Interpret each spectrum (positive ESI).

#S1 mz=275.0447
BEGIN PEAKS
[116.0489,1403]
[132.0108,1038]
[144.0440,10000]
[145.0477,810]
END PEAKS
Likely formula C13H10N2O3S ([M+H]+, ion C13H11N2O3S+). RT = 391 s.
Annotated peaks: 144.0440 C9H6NO+ | 132.0108 C4H6NO2S+ | 116.0489 C8H6N+
Ranked candidates for C13H10N2O3S [M+H]+: 0.49 Indolokine A4, O=C(C1=NC(C(=O)O)CS1)c1c[nH]c2ccccc12 | 0.51 none of these

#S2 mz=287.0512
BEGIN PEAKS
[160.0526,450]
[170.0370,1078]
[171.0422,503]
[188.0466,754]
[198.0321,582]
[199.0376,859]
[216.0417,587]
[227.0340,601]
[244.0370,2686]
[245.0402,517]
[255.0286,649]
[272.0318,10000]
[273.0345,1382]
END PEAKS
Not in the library, but it fragments like 3-Hydroxy-4-methoxyxanthone (COc1c(O)ccc2c(=O)c3ccccc3oc12) offset by +43.9898 = +CO2. Ion C15H11O6+, neutral C15H10O6. Treat the relationship as a lead only. RT = 411 s.
Annotated peaks: 227.0340 C13H7O4+ | 199.0376 C12H7O3+

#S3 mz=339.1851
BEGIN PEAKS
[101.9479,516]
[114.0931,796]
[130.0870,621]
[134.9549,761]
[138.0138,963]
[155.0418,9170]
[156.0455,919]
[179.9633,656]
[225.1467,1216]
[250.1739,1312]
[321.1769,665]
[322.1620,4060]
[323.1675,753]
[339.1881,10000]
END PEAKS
Likely formula C15H28N2O5 ([M+Na]+, ion C15H28N2NaO5+). RT = 422 s.
Annotated peaks: 339.1881 C15H28N2NaO5+ (precursor) | 322.1620 C15H25NNaO5+ | 321.1769 C15H26N2NaO4+ | 250.1739 C13H25NNaO2+ | 155.0418 C4H8N2NaO3+ | 138.0138 C4H5NNaO3+ | 130.0870 C6H12NO2+
Ranked candidates for C15H28N2O5 [M+Na]+: 0.19 3-hydroxyundecanoyl asparagine, CCCCCCCCC(O)CC(=O)NC(CC(N)=O)C(=O)O (in silico) | 0.81 none of these

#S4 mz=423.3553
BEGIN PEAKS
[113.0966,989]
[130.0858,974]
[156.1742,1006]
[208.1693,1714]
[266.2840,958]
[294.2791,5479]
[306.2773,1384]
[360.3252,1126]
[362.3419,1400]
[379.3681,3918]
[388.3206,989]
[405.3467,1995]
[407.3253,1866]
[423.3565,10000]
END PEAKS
Best formula C25H46N2O3 as [M+H]+; not identified further. RT = 488 s.
Annotated peaks: 423.3565 C25H47N2O3+ (precursor) | 407.3253 C24H43N2O3+ | 405.3467 C25H45N2O2+ | 388.3206 C25H42NO2+ | 379.3681 C24H47N2O+ | 362.3419 C24H44NO+ | 360.3252 C24H42NO+ | 306.2773 C20H36NO+ | 294.2791 C19H36NO+ | 266.2840 C18H36N+ | 208.1693 C13H22NO+ | 156.1742 C10H22N+ | 130.0858 C6H12NO2+ | 113.0966 C7H13O+

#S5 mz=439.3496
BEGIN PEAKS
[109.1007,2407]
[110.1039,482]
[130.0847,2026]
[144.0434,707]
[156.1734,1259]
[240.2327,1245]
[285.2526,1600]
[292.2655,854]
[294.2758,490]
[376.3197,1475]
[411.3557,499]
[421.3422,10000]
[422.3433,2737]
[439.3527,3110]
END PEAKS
Likely formula C25H46N2O4 ([M+H]+, ion C25H47N2O4+). RT = 506 s.
Annotated peaks: 439.3527 C25H47N2O4+ (precursor) | 421.3422 C25H45N2O3+ | 411.3557 C24H47N2O3+ | 376.3197 C24H42NO2+ | 294.2758 C19H36NO+ | 285.2526 C16H33N2O2+ | 240.2327 C15H30NO+ | 156.1734 C10H22N+ | 144.0434 C9H6NO+ | 130.0847 C6H12NO2+ | 109.1007 C8H13+

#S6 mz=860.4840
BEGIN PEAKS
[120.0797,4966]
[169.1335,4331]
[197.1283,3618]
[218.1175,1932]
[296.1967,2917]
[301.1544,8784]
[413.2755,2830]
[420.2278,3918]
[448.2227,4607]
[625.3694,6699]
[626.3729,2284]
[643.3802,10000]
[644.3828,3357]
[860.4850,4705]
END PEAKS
[M+H]+, C46H65N7O9, CC(C)C(NC(=O)Cc1ccccc1)C(=O)NC1C(=O)NC(Cc2ccccc2)C(=O)N2CCCC2C(=O)NC(C(C)C)C(=O)NC(C(C)C)C(=O)NC(C(C)C)C(=O)OC1C, xentrivalpeptide A [level 2]. RT = 575 s.
Annotated peaks: 860.4850 C46H66N7O9+ (precursor) | 218.1175 C13H16NO2+ | 197.1283 C10H17N2O2+ | 169.1335 C9H17N2O+

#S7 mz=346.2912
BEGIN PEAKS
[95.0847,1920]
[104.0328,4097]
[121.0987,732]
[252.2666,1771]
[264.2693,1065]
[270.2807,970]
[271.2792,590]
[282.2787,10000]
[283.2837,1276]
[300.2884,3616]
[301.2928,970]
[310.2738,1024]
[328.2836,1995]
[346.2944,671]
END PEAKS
Best formula C19H39NO4 as [M+H]+; not identified further. RT = 593 s.
Annotated peaks: 346.2944 C19H40NO4+ (precursor) | 328.2836 C19H38NO3+ | 310.2738 C19H36NO2+ | 300.2884 C18H38NO2+ | 282.2787 C18H36NO+ | 270.2807 C17H36NO+ | 264.2693 C18H34N+ | 252.2666 C17H34N+ | 121.0987 C9H13+ | 104.0328 C3H6NO3+ | 95.0847 C7H11+

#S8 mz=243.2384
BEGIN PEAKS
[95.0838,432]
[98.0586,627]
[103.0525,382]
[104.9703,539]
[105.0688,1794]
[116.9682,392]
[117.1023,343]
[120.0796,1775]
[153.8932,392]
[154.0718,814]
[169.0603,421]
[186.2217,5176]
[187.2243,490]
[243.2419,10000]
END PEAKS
Not annotated. RT = 636 s

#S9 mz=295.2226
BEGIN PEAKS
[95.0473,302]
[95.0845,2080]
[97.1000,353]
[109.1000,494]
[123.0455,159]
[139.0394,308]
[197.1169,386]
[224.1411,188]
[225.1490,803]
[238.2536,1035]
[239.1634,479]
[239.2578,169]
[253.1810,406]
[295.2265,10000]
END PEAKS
Likely formula C18H30O3 ([M+H]+, ion C18H31O3+). Class: Pyrans. RT = 648 s.
Annotated peaks: 295.2265 C18H31O3+ (precursor) | 253.1810 C15H25O3+ | 239.1634 C14H23O3+ | 225.1490 C13H21O3+ | 197.1169 C11H17O3+ | 139.0394 C7H7O3+ | 109.1000 C8H13+ | 97.1000 C7H13+ | 95.0845 C7H11+ | 95.0473 C6H7O+

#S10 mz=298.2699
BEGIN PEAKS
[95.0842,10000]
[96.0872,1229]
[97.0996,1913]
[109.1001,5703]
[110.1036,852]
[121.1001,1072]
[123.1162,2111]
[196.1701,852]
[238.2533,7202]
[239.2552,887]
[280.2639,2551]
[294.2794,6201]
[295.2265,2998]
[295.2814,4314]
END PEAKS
Composition C18H36NO2+; not identified further. RT = 663 s.
Annotated peaks: 280.2639 C18H34NO+ | 238.2533 C16H32N+ | 196.1701 C12H22NO+ | 123.1162 C9H15+ | 121.1001 C9H13+ | 109.1001 C8H13+ | 97.0996 C7H13+ | 95.0842 C7H11+
Ranked candidates for C18H35NO2 [M+H]+: 0.12 CC(=O)NCCCCCCCC=CCCCCCCCO (in silico) | 0.03 C=CCCCCCCCCCCCC(O)C(C)NC(C)=O (in silico) | 0.85 none of these

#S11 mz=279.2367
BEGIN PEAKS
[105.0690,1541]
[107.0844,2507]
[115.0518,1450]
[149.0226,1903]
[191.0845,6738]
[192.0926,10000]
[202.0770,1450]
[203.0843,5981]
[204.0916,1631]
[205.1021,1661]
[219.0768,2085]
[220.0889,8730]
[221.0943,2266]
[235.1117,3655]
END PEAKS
Not annotated. RT = 669 s

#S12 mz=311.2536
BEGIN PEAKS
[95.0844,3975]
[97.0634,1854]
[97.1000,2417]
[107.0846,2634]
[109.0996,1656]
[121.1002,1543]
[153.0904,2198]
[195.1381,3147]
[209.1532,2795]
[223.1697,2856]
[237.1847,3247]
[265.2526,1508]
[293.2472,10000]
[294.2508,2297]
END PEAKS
Composition C19H35O3+; not identified further. RT = 708 s.
Annotated peaks: 293.2472 C19H33O2+ | 265.2526 C18H33O+ | 237.1847 C15H25O2+ | 223.1697 C14H23O2+ | 209.1532 C13H21O2+ | 195.1381 C12H19O2+ | 153.0904 C9H13O2+ | 121.1002 C9H13+ | 109.0996 C8H13+ | 107.0846 C8H11+ | 97.1000 C7H13+ | 97.0634 C6H9O+ | 95.0844 C7H11+

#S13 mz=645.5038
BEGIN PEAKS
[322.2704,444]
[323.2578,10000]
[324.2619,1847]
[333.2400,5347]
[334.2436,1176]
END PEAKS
Composition C40H69O6+; not identified further. RT = 710 s.
Annotated peaks: 333.2400 C21H33O3+ | 323.2578 C20H35O3+

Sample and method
Source: Photorhabdus or Xenorhabdus
MS platform: impact
Preparation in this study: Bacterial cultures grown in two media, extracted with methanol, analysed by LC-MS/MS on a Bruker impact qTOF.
Run details: method: Bruker impact qTOF LC-MS/MS; extract: methanol; material: bacterial culture extract
Title: PhotoXeno Thai screen
Keywords: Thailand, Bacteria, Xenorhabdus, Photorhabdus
